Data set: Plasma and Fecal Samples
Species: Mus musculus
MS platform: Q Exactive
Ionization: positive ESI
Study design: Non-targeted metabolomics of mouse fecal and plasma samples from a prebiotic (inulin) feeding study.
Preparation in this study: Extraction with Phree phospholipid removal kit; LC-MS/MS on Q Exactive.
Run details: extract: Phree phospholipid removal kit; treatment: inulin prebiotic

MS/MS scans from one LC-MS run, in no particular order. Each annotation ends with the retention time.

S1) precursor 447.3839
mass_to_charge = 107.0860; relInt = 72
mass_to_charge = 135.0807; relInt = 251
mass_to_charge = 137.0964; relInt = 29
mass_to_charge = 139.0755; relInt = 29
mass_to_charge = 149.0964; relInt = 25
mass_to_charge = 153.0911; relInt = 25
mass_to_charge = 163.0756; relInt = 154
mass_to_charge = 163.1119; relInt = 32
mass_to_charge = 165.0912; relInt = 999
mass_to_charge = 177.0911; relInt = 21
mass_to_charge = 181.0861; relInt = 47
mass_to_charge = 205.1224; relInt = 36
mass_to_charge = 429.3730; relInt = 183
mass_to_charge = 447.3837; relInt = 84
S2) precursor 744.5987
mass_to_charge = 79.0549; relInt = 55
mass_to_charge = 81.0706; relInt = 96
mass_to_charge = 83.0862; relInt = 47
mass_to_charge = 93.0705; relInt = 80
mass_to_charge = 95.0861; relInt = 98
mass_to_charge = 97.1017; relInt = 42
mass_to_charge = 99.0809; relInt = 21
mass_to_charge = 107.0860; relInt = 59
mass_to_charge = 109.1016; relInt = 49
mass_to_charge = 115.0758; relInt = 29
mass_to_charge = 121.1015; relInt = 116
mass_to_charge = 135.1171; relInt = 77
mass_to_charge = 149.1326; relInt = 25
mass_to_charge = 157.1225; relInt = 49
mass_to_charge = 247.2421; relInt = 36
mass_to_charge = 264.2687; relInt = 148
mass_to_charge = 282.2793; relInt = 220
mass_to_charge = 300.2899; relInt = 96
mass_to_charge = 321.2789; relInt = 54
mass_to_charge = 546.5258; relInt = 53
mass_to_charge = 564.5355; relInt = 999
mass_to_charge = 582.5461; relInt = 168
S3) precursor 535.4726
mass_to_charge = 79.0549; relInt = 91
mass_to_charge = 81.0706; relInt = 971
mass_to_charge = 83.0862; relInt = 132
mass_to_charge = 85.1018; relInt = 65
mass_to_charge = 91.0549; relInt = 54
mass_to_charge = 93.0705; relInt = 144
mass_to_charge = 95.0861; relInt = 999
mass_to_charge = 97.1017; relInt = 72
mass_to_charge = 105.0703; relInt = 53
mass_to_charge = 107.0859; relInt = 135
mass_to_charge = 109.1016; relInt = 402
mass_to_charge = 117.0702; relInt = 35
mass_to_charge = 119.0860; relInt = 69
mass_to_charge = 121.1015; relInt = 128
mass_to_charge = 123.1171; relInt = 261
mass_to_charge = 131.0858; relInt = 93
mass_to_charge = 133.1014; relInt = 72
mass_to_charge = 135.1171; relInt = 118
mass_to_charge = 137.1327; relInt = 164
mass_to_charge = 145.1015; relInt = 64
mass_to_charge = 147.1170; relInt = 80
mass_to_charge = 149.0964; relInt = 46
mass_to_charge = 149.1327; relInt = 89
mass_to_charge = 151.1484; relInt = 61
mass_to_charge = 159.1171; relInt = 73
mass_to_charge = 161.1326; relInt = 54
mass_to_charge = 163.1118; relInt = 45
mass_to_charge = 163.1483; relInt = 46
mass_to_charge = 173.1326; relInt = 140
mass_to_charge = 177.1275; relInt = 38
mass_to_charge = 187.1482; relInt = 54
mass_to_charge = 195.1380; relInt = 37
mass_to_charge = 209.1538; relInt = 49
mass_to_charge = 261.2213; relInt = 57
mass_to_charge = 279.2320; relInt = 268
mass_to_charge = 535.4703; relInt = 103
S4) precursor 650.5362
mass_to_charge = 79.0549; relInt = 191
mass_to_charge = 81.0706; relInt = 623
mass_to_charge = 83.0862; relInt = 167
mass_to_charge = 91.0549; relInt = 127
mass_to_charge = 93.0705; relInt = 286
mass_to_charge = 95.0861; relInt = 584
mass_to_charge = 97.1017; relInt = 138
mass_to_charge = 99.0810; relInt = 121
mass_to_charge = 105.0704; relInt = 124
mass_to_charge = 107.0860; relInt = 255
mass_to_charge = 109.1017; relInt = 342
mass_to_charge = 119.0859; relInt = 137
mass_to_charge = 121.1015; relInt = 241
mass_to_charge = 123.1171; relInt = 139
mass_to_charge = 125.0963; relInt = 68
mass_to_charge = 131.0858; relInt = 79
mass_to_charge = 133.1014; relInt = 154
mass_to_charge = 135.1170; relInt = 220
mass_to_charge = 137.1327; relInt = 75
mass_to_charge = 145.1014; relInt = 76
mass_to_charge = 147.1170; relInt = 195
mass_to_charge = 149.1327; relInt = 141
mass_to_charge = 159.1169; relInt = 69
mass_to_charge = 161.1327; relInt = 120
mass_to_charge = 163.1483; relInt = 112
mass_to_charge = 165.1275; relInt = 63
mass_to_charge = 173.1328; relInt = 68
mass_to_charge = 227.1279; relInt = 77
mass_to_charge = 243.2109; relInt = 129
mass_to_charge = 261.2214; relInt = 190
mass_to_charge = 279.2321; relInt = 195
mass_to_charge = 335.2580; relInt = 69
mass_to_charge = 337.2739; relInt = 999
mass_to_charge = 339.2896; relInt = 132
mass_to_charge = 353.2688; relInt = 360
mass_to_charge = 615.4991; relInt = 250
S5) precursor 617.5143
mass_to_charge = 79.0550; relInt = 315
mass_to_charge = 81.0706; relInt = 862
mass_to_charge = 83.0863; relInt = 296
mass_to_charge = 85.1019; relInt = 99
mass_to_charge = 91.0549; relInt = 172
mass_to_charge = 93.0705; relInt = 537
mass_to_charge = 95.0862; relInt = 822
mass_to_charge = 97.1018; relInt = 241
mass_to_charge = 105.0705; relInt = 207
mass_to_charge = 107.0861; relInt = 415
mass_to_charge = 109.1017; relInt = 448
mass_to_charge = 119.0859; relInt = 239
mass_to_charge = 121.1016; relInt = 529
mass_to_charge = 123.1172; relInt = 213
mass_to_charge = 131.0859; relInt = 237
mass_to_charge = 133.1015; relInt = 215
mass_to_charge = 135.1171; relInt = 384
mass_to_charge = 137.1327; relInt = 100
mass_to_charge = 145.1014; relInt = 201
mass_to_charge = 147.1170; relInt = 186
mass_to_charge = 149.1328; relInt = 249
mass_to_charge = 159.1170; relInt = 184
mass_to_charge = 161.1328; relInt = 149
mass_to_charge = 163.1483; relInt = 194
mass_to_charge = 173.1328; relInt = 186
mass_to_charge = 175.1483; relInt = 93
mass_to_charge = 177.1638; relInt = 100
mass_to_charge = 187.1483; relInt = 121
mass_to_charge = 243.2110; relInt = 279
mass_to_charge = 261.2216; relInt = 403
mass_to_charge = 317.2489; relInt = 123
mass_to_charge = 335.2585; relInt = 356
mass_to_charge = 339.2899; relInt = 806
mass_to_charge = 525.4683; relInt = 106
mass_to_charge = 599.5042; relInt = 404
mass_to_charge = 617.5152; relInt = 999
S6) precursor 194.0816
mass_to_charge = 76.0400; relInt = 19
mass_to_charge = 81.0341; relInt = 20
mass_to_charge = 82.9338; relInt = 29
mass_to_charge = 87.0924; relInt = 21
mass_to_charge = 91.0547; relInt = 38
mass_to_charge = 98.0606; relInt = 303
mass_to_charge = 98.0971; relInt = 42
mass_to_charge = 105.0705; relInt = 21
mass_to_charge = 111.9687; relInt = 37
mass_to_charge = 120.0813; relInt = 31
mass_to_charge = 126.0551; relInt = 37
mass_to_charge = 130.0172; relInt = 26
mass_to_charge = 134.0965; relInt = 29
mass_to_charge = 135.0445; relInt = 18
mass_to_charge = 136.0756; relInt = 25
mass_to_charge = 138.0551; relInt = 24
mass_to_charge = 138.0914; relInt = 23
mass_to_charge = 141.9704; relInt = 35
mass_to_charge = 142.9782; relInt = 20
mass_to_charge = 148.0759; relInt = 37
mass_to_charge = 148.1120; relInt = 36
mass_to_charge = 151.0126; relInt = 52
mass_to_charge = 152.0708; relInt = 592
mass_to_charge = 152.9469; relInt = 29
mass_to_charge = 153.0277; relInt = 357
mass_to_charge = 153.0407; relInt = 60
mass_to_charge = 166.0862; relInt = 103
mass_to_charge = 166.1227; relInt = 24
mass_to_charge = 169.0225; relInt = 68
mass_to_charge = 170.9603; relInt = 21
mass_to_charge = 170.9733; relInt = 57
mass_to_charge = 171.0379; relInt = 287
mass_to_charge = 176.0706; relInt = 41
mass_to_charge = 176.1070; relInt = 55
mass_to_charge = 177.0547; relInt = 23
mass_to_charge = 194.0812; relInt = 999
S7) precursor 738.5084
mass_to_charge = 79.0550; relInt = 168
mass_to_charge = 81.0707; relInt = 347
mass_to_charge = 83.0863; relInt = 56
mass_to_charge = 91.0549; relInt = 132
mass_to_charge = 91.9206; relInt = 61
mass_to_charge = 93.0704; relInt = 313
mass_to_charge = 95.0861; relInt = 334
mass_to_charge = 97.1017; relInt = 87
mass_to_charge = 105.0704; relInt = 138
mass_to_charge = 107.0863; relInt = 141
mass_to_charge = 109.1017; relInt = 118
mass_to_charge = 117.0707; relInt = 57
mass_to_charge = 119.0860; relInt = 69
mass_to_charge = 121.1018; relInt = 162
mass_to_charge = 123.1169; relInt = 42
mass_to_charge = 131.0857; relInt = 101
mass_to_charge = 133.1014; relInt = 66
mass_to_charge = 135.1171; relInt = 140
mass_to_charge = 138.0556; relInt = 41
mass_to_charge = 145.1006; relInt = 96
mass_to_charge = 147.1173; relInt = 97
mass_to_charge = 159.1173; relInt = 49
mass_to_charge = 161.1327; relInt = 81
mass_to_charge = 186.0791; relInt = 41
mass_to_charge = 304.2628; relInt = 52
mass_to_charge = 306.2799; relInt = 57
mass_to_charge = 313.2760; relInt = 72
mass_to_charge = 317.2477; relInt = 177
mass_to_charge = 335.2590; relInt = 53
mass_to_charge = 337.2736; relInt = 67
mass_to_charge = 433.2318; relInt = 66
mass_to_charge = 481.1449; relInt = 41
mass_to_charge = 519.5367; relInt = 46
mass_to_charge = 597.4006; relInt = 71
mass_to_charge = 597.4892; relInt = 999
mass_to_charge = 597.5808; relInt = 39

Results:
S1 (447.3839): Main product ions: 165.0912 C10H13O2+, 135.0807 C9H11O+. Composition C29H51O3+; not identified further. RT 11.9 min.
S2 (744.5987): Ion C42H82NO9+, likely [M+H]+ of C42H81NO9; structure open. Likely class: Sphingolipids. RT 11.7 min.
S3 (535.4726): Assigned ions: 279.2320 C18H31O2+, 109.1016 C8H13+, 95.0861 C7H11+, 81.0706 C6H9+. Composition C34H63O4+; not identified further. RT 11.4 min.
S4 (650.5362): Ion C39H72NO6+, likely [M+NH4]+ of C39H68O6; structure open. RT 11.5 min.
S5 (617.5143): Best ion formula, uncertain: C39H69O5+. RT 11.5 min.
S6 (194.0816): Composition C10H12NO3+; not identified further. RT 14.1 min.
S7 (738.5084): Peaks explained: 95.0861 C7H11+, 81.0707 C6H9+. phosphatidylethanolamine; PE 36:5; C41H72NO8P; [M+H]+. RT 13.7 min.
